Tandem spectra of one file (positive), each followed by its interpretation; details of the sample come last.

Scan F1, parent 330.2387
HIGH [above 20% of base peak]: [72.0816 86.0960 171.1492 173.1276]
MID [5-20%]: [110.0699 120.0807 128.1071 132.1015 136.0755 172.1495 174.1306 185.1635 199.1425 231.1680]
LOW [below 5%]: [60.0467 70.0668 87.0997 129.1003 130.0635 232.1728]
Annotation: C16H32N3O4+; most likely C16H31N3O4 as [M+H]+. No structure assigned. tR 2.9 min.
Structure candidates for C16H31N3O4 [M+H]+, most likely first: Val-Val-Ile, CCC(C)C(NC(=O)C(NC(=O)C(N)C(C)C)C(C)C)C(=O)O, p=30%; Val-Val-Leu, CC(C)CC(NC(=O)C(NC(=O)C(N)C(C)C)C(C)C)C(=O)O, p=9%; other, p=61%

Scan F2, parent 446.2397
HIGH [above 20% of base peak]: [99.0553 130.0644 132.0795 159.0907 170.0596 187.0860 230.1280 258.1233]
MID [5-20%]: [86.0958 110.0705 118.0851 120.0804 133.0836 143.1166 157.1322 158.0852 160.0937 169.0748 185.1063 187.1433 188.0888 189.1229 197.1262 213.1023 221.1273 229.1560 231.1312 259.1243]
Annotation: C22H32N5O5+; most likely C22H31N5O5 as [M+H]+. No structure assigned. Class: Polypeptides. tR 3.3 min.
Structure candidates for C22H31N5O5 [M+H]+, most likely first: CC(N)C(=O)NC(Cc1c[nH]c2ccccc12)C(=O)NC(C)C(=O)NC(C(=O)O)C(C)C (in silico), p=21%; other, p=79%

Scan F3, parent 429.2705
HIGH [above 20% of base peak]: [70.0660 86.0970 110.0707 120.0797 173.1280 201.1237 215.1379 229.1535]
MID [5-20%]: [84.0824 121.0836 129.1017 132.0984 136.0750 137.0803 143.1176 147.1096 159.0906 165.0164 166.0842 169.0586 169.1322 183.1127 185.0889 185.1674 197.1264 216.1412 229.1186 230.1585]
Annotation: Ion formula C20H37N4O6+; adduct and structure open. tR 2.9 min.

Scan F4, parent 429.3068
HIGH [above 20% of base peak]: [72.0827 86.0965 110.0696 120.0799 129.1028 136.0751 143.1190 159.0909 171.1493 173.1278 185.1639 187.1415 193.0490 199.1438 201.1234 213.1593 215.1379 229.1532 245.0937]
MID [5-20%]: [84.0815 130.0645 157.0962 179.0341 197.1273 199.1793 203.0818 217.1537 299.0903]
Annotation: C21H41N4O5+; most likely C21H40N4O5 as [M+H]+. No structure assigned. tR 3.3 min.

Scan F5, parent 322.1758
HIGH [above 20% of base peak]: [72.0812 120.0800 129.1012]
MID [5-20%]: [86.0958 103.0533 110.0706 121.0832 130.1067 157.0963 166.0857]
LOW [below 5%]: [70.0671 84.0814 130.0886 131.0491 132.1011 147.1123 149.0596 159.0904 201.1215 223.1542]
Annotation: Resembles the [M+H]+ spectrum of Valylphenylalanine (CC(C)C(N)C(=O)NC(Cc1ccccc1)C(=O)O, m/z 265.1547); the precursor differs by +C2H3NO. Formula C16H23N3O4, [M+H]+. Treat the relationship as a lead only. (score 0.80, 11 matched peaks). tR 2.8 min.

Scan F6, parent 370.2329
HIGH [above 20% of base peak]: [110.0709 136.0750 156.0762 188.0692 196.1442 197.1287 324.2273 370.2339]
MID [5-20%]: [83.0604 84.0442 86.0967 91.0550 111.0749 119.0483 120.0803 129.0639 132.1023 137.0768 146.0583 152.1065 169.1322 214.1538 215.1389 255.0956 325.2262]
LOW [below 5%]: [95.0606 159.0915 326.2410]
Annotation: Ion formula C18H32N3O5+; adduct and structure open. tR 2.9 min.

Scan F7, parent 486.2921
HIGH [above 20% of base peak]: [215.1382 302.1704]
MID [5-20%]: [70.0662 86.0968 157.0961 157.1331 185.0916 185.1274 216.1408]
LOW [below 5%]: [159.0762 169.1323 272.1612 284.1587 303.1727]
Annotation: C22H40N5O7+; most likely C22H39N5O7 as [M+H]+. No structure assigned. Class: Polypeptides. tR 2.8 min.
Structure candidates for C22H39N5O7 [M+H]+, most likely first: CC(C)CC(N)C(=O)NC(C)C(=O)NC(CO)C(=O)N1CCCC1C(=O)NC(C(=O)O)C(C)C (in silico), p=9%; CC(C)CC(NC(=O)C(C)N)C(=O)NC(CO)C(=O)N1CCCC1C(=O)NC(C(=O)O)C(C)C (in silico), p=3%; other, p=88%

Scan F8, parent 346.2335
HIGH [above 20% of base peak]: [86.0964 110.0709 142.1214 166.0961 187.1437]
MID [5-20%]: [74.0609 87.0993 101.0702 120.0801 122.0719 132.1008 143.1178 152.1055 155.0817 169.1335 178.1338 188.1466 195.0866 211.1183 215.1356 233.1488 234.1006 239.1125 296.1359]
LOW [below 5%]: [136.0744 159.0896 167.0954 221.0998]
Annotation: C16H32N3O5+; most likely C16H31N3O5 as [M+H]+. No structure assigned. tR 3.1 min.

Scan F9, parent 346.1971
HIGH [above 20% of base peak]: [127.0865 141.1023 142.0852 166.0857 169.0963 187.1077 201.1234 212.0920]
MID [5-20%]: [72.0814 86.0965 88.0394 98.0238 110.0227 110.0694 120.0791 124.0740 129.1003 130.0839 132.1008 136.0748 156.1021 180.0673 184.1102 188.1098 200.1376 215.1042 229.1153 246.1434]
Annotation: C15H28N3O6+; most likely C15H27N3O6 as [M+H]+. No structure assigned. tR 2.6 min.

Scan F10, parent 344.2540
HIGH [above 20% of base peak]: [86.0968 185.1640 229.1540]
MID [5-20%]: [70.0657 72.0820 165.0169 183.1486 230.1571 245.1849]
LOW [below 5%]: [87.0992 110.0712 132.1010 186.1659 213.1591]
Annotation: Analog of diprotin A (CCC(C)C(N)C(=O)N1CCCC1C(=O)NC(C(=O)O)C(C)CC); mass difference +2.0157, +H2. So [M+H]+ of C17H33N3O4. Treat the relationship as a lead only. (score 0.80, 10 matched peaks). tR 3.1 min.

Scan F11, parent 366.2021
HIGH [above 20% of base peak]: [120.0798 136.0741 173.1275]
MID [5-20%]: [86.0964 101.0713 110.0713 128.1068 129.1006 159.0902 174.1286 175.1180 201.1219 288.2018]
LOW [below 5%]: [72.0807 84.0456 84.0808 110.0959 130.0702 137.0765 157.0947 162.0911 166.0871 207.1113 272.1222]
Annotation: C18H28N3O5+; most likely C18H27N3O5 as [M+H]+. No structure assigned. tR 2.8 min.

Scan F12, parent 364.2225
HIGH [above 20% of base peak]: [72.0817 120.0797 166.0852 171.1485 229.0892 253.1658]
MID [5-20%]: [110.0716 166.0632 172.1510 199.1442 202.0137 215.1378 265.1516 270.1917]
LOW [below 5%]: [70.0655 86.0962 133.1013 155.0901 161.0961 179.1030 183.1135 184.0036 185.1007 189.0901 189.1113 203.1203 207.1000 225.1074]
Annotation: C19H30N3O4+; most likely C19H29N3O4 as [M+H]+. No structure assigned. tR 3.1 min.
Structure candidates for C19H29N3O4 [M+H]+, most likely first: Val-Val-Phe, CC(C)C(N)C(=O)NC(C(=O)NC(Cc1ccccc1)C(=O)O)C(C)C, p=29%; other, p=71%

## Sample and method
Sample origin: Mus musculus
Acquired on: impact
Method: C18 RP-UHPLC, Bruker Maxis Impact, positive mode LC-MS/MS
